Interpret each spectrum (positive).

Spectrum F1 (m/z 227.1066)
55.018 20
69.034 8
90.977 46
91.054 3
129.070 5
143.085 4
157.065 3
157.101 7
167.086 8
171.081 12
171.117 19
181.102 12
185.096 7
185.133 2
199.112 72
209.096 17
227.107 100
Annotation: Ion formula C15H15O2+; adduct and structure open. Estimated probability 1.00. RT 18.9 min.
Peak assignments: 227.107 precursor | 209.096 C15H13O+ (H2O lost) | 199.112 C14H15O+ (CO lost) | 185.096 C13H13O+ (C2H2O lost) | 181.102 C14H13+ (CH2O2 lost) | 171.117 C13H15+ (C2O2 lost) | 171.081 C12H11O+ (C3H4O lost) | 167.086 C13H11+ (C2H4O2 lost) | 157.101 C12H13+ (C3H2O2 lost) | 157.065 C11H9O+ (C4H6O lost) | 143.085 C11H11+ (C4H4O2 lost) | 129.070 C10H9+ (C5H6O2 lost) | 91.054 C7H7+ | 69.034 C4H5O+ | 55.018 C3H3O+

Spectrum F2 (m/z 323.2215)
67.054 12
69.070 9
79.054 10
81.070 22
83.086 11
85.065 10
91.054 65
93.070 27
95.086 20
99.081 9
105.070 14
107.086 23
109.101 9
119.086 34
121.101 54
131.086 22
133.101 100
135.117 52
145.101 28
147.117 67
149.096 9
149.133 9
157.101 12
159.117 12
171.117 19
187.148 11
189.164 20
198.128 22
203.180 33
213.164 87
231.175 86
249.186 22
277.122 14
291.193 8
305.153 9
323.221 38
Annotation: Ion formula C19H31O4+; adduct and structure open. Estimated probability 1.00. RT 19.0 min.
Peak assignments: 323.221 precursor | 249.186 C16H25O2+ (C3H6O2 lost) | 231.175 C16H23O+ (C3H8O3 lost) | 213.164 C16H21+ | 203.180 C15H23+ | 189.164 C14H21+ | 187.148 C14H19+ | 171.117 C13H15+ | 159.117 C12H15+ | 157.101 C12H13+ | 149.133 C11H17+ | 149.096 C10H13O+ | 147.117 C11H15+ | 145.101 C11H13+ | 135.117 C10H15+ | 133.101 C10H13+ | 131.086 C10H11+ | 121.101 C9H13+ | 119.086 C9H11+ | 109.101 C8H13+ | 107.086 C8H11+ | 105.070 C8H9+ | 99.081 C6H11O+ | 95.086 C7H11+ | 93.070 C7H9+ | 91.054 C7H7+ | 85.065 C5H9O+ | 83.086 C6H11+ | 81.070 C6H9+ | 79.054 C6H7+ | 69.070 C5H9+ | 67.054 C5H7+

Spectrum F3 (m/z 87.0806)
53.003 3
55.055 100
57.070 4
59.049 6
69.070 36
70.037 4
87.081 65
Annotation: Ion C5H11O+, likely [M+H]+ of C5H10O; structure open. Class: Organooxygen compounds. Estimated probability 0.99. RT 19.0 min.
Chance of each structure for C5H10O [M+H]+: 6% Pentanal, CCCCC=O | 5% 2-Pentanone, CCCC(C)=O | 5% Isovaleraldehyde, CC(C)CC=O | 84% other
Peak assignments: 87.081 precursor | 69.070 C5H9+ (H2O lost) | 59.049 C3H7O+ (C2H4 lost) | 55.055 C4H7+ (CH4O lost)

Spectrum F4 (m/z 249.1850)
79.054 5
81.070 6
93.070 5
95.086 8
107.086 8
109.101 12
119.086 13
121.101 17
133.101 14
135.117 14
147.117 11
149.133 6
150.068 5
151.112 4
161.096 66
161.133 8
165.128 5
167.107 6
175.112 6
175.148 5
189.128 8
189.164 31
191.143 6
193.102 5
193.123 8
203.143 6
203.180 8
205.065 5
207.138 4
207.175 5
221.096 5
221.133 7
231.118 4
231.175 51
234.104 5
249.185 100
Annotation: Ion formula C16H25O2+; adduct and structure open. Estimated probability 1.00. RT 19.1 min.
Peak assignments: 249.185 precursor | 231.175 C16H23O+ (H2O lost) | 207.175 C14H23O+ (C2H2O lost) | 207.138 C13H19O2+ (C3H6 lost) | 203.180 C15H23+ (CH2O2 lost) | 203.143 C14H19O+ (C2H6O lost) | 193.123 C12H17O2+ (C4H8 lost) | 191.143 C13H19O+ (C3H6O lost) | 189.164 C14H21+ (C2H4O2 lost) | 189.128 C13H17O+ (C3H8O lost) | 175.148 C13H19+ (C3H6O2 lost) | 175.112 C12H15O+ (C4H10O lost) | 167.107 C10H15O2+ (C6H10 lost) | 165.128 C11H17O+ (C5H8O lost) | 161.133 C12H17+ (C4H8O2 lost) | 161.096 C11H13O+ (C5H12O lost) | 151.112 C10H15O+ (C6H10O lost) | 149.133 C11H17+ | 147.117 C11H15+ | 135.117 C10H15+ | 133.101 C10H13+ | 121.101 C9H13+ | 119.086 C9H11+ | 109.101 C8H13+ | 107.086 C8H11+ | 95.086 C7H11+ | 93.070 C7H9+ | 81.070 C6H9+ | 79.054 C6H7+

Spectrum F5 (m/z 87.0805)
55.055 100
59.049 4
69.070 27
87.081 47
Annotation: Ion C5H11O+, likely [M+H]+ of C5H10O; structure open. Class: Organooxygen compounds. Estimated probability 1.00. RT 19.1 min.
Chance of each structure for C5H10O [M+H]+: 6% Pentanal, CCCCC=O | 5% 2-Pentanone, CCCC(C)=O | 5% Isovaleraldehyde, CC(C)CC=O | 84% other
Peak assignments: 87.081 precursor | 69.070 C5H9+ (H2O lost) | 55.055 C4H7+ (CH4O lost)

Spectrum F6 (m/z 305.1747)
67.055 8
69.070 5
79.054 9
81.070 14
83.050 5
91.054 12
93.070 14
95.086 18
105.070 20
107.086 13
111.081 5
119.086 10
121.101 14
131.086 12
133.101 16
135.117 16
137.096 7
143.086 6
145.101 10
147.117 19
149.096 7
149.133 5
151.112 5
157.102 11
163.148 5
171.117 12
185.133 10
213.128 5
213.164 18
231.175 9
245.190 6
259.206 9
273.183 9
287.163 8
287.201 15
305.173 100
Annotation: Tentative composition C18H25O4+. Estimated probability 0.65. RT 19.2 min.
Peak assignments: 305.173 precursor | 231.175 C16H23O+ (C2H2O3 lost) | 213.164 C16H21+ (C2H4O4 lost) | 213.128 C15H17O+ (C3H8O3 lost) | 185.133 C14H17+ | 171.117 C13H15+ | 163.148 C12H19+ | 157.102 C12H13+ | 151.112 C10H15O+ | 149.133 C11H17+ | 149.096 C10H13O+ | 147.117 C11H15+ | 145.101 C11H13+ | 143.086 C11H11+ | 137.096 C9H13O+ | 135.117 C10H15+ | 133.101 C10H13+ | 131.086 C10H11+ | 121.101 C9H13+ | 119.086 C9H11+ | 111.081 C7H11O+ | 107.086 C8H11+ | 105.070 C8H9+ | 95.086 C7H11+ | 93.070 C7H9+ | 91.054 C7H7+ | 83.050 C5H7O+ | 81.070 C6H9+ | 79.054 C6H7+ | 69.070 C5H9+ | 67.055 C5H7+

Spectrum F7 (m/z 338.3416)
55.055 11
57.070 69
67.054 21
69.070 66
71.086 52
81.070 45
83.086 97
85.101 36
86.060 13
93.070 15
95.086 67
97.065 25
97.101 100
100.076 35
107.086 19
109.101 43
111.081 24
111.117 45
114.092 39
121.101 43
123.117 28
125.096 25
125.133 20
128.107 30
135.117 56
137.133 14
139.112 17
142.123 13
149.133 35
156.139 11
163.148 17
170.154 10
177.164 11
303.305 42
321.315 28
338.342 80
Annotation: C22H43NO, seen as [M+H]+: FA 22:1 amide. RT 19.3 min.
Peak assignments: 338.342 precursor | 321.315 C22H41O+ (NH3 lost) | 303.305 C22H39+ (H2O + NH3 lost) | 177.164 C13H21+ | 170.154 C10H20NO+ | 163.148 C12H19+ | 156.139 C9H18NO+ | 149.133 C11H17+ | 142.123 C8H16NO+ | 139.112 C9H15O+ | 137.133 C10H17+ | 135.117 C10H15+ | 128.107 C7H14NO+ | 125.133 C9H17+ | 125.096 C8H13O+ | 123.117 C9H15+ | 121.101 C9H13+ | 114.092 C6H12NO+ | 111.117 C8H15+ | 111.081 C7H11O+ | 109.101 C8H13+ | 107.086 C8H11+ | 100.076 C5H10NO+ | 97.101 C7H13+ | 97.065 C6H9O+ | 95.086 C7H11+ | 93.070 C7H9+ | 86.060 C4H8NO+ | 85.101 C6H13+ | 83.086 C6H11+ | 81.070 C6H9+ | 71.086 C5H11+ | 69.070 C5H9+ | 67.054 C5H7+ | 57.070 C4H9+

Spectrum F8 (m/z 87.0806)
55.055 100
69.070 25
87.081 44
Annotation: Ion C5H11O+, likely [M+H]+ of C5H10O; structure open. Estimated probability 1.00. RT 19.3 min.
Chance of each structure for C5H10O [M+H]+: 6% Pentanal, CCCCC=O | 5% 2-Pentanone, CCCC(C)=O | 5% Isovaleraldehyde, CC(C)CC=O | 84% other
Peak assignments: 87.081 precursor | 69.070 C5H9+ (H2O lost) | 55.055 C4H7+ (CH4O lost)

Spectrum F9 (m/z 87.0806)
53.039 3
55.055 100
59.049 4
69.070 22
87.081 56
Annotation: Ion C5H11O+, likely [M+H]+ of C5H10O; structure open. Estimated probability 1.00. RT 19.5 min.
Chance of each structure for C5H10O [M+H]+: 6% Pentanal, CCCCC=O | 5% 2-Pentanone, CCCC(C)=O | 5% Isovaleraldehyde, CC(C)CC=O | 84% other
Peak assignments: 87.081 precursor | 69.070 C5H9+ (H2O lost) | 55.055 C4H7+ (CH4O lost)

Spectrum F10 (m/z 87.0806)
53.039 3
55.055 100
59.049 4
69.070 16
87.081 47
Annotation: Ion C5H11O+, likely [M+H]+ of C5H10O; structure open. Estimated probability 1.00. RT 19.7 min.
Chance of each structure for C5H10O [M+H]+: 6% Pentanal, CCCCC=O | 5% 2-Pentanone, CCCC(C)=O | 5% Isovaleraldehyde, CC(C)CC=O | 84% other
Peak assignments: 87.081 precursor | 69.070 C5H9+ (H2O lost) | 59.049 C3H7O+ (C2H4 lost) | 55.055 C4H7+ (CH4O lost)

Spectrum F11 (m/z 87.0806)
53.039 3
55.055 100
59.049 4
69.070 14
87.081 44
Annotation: Ion C5H11O+, likely [M+H]+ of C5H10O; structure open. Estimated probability 1.00. RT 19.9 min.
Chance of each structure for C5H10O [M+H]+: 6% Pentanal, CCCCC=O | 5% 2-Pentanone, CCCC(C)=O | 5% Isovaleraldehyde, CC(C)CC=O | 84% other
Peak assignments: 87.081 precursor | 69.070 C5H9+ (H2O lost) | 55.055 C4H7+ (CH4O lost)

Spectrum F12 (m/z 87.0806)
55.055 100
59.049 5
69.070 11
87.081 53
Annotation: Ion C5H11O+, likely [M+H]+ of C5H10O; structure open. Class: Organooxygen compounds. Estimated probability 1.00. RT 20.0 min.
Chance of each structure for C5H10O [M+H]+: 6% Pentanal, CCCCC=O | 5% 2-Pentanone, CCCC(C)=O | 5% Isovaleraldehyde, CC(C)CC=O | 84% other
Peak assignments: 87.081 precursor | 69.070 C5H9+ (H2O lost) | 59.049 C3H7O+ (C2H4 lost) | 55.055 C4H7+ (CH4O lost)

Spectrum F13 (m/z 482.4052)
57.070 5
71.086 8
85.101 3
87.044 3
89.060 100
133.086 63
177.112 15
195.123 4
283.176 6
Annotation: Ion C25H56NO7+, likely [M+NH4]+ of C25H52O7; structure open. Estimated probability 0.96. RT 21.1 min.
Chance of each structure for C25H52O7 [M+NH4]+: 30% CCCCCCCCCCCCCOCCOCCOCCOCCOCCOCCO | 11% CC(C)CCCCCCCCCCOCCOCCOCCOCCOCCOCCO | 59% other
Peak assignments: 283.176 C12H27O7+ | 71.086 C5H11+ | 57.070 C4H9+

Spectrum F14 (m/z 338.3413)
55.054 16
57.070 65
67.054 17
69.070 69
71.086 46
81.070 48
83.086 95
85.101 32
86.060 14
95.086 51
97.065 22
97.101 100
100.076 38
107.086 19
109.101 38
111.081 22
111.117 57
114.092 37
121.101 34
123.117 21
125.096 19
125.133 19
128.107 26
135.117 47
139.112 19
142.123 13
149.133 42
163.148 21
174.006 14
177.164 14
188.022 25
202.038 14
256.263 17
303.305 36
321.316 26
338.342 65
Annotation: Lipid FA 22:1 amide (C22H43NO, [M+H]+), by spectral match. Double-bond position and branching are not determined. RT 21.4 min.
Peak assignments: 338.342 precursor | 321.316 C22H41O+ (NH3 lost) | 303.305 C22H39+ (H2O + NH3 lost) | 177.164 C13H21+ | 163.148 C12H19+ | 149.133 C11H17+ | 142.123 C8H16NO+ | 139.112 C9H15O+ | 135.117 C10H15+ | 128.107 C7H14NO+ | 125.133 C9H17+ | 125.096 C8H13O+ | 123.117 C9H15+ | 121.101 C9H13+ | 114.092 C6H12NO+ | 111.117 C8H15+ | 111.081 C7H11O+ | 109.101 C8H13+ | 107.086 C8H11+ | 100.076 C5H10NO+ | 97.101 C7H13+ | 97.065 C6H9O+ | 95.086 C7H11+ | 86.060 C4H8NO+ | 85.101 C6H13+ | 83.086 C6H11+ | 81.070 C6H9+ | 71.086 C5H11+ | 69.070 C5H9+ | 67.054 C5H7+ | 57.070 C4H9+

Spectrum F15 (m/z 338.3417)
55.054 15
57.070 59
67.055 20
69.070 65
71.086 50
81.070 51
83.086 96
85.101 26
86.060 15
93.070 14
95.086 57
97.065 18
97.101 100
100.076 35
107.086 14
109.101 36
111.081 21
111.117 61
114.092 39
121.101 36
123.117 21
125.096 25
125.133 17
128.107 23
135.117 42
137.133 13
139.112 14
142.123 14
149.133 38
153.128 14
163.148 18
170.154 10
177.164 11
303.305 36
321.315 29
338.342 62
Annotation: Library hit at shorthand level: FA 22:1 amide | C22H43NO | [M+H]+. RT 22.0 min.
Peak assignments: 338.342 precursor | 321.315 C22H41O+ (NH3 lost) | 303.305 C22H39+ (H2O + NH3 lost) | 177.164 C13H21+ | 170.154 C10H20NO+ | 163.148 C12H19+ | 153.128 C10H17O+ | 149.133 C11H17+ | 142.123 C8H16NO+ | 139.112 C9H15O+ | 137.133 C10H17+ | 135.117 C10H15+ | 128.107 C7H14NO+ | 125.133 C9H17+ | 125.096 C8H13O+ | 123.117 C9H15+ | 121.101 C9H13+ | 114.092 C6H12NO+ | 111.117 C8H15+ | 111.081 C7H11O+ | 109.101 C8H13+ | 107.086 C8H11+ | 100.076 C5H10NO+ | 97.101 C7H13+ | 97.065 C6H9O+ | 95.086 C7H11+ | 93.070 C7H9+ | 86.060 C4H8NO+ | 85.101 C6H13+ | 83.086 C6H11+ | 81.070 C6H9+ | 71.086 C5H11+ | 69.070 C5H9+ | 67.055 C5H7+ | 57.070 C4H9+

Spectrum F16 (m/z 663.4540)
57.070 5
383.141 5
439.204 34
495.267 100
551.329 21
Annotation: Tris(2,4-di-tert-butylphenyl)phosphate, C42H63O4P, [M+H]+, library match (level 2). SMILES CC(C)(C)c1ccc(OP(=O)(Oc2ccc(C(C)(C)C)cc2C(C)(C)C)Oc2ccc(C(C)(C)C)cc2C(C)(C)C)c(C(C)(C)C)c1. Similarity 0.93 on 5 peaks. RT 23.3 min.
Peak assignments: 551.329 C34H48O4P+ | 495.267 C30H40O4P+ | 439.204 C26H32O4P+ | 383.141 C22H24O4P+

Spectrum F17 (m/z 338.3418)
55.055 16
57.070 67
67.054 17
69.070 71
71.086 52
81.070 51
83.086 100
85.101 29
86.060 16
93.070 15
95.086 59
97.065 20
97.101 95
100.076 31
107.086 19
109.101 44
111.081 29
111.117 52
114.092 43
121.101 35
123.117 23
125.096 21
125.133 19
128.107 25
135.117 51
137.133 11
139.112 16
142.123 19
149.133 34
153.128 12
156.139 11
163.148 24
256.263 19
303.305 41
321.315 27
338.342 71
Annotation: Ion formula C22H44NO+; adduct and structure open. Possibly formed in the source. Estimated probability 1.00. RT 23.4 min.
Peak assignments: 338.342 precursor | 321.315 C22H41O+ (NH3 lost) | 303.305 C22H39+ (H2O + NH3 lost) | 256.263 C16H34NO+ (C6H10 lost) | 163.148 C12H19+ | 156.139 C9H18NO+ | 153.128 C10H17O+ | 149.133 C11H17+ | 142.123 C8H16NO+ | 139.112 C9H15O+ | 137.133 C10H17+ | 135.117 C10H15+ | 128.107 C7H14NO+ | 125.133 C9H17+ | 125.096 C8H13O+ | 123.117 C9H15+ | 121.101 C9H13+ | 114.092 C6H12NO+ | 111.117 C8H15+ | 111.081 C7H11O+ | 109.101 C8H13+ | 107.086 C8H11+ | 100.076 C5H10NO+ | 97.101 C7H13+ | 97.065 C6H9O+ | 95.086 C7H11+ | 93.070 C7H9+ | 86.060 C4H8NO+ | 85.101 C6H13+ | 83.086 C6H11+ | 81.070 C6H9+ | 71.086 C5H11+ | 69.070 C5H9+ | 67.054 C5H7+ | 57.070 C4H9+ | 55.055 C4H7+

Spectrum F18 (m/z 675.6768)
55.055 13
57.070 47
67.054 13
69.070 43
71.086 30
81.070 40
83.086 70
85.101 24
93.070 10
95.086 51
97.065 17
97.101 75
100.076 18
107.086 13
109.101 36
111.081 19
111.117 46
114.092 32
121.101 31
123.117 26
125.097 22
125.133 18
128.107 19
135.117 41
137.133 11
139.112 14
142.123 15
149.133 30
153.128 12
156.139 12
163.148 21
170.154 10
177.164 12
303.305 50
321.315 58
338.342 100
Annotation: Ion formula C44H87N2O2+; adduct and structure open. Class: Fatty Acyls. Estimated probability 0.99. RT 23.4 min.
Peak assignments: 338.342 C22H44NO+ | 321.315 C22H41O+ | 303.305 C22H39+ | 177.164 C13H21+ | 170.154 C10H20NO+ | 163.148 C12H19+ | 156.139 C9H18NO+ | 153.128 C10H17O+ | 149.133 C11H17+ | 142.123 C8H16NO+ | 139.112 C9H15O+ | 137.133 C10H17+ | 135.117 C10H15+ | 128.107 C7H14NO+ | 125.133 C9H17+ | 125.097 C8H13O+ | 123.117 C9H15+ | 121.101 C9H13+ | 114.092 C6H12NO+ | 111.117 C8H15+ | 111.081 C7H11O+ | 109.101 C8H13+ | 107.086 C8H11+ | 100.076 C5H10NO+ | 97.101 C7H13+ | 97.065 C6H9O+ | 95.086 C7H11+ | 93.070 C7H9+ | 85.101 C6H13+ | 83.086 C6H11+ | 81.070 C6H9+ | 71.086 C5H11+ | 69.070 C5H9+ | 67.054 C5H7+ | 57.070 C4H9+ | 55.055 C4H7+

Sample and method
MS platform: Q Exactive HF
Preparation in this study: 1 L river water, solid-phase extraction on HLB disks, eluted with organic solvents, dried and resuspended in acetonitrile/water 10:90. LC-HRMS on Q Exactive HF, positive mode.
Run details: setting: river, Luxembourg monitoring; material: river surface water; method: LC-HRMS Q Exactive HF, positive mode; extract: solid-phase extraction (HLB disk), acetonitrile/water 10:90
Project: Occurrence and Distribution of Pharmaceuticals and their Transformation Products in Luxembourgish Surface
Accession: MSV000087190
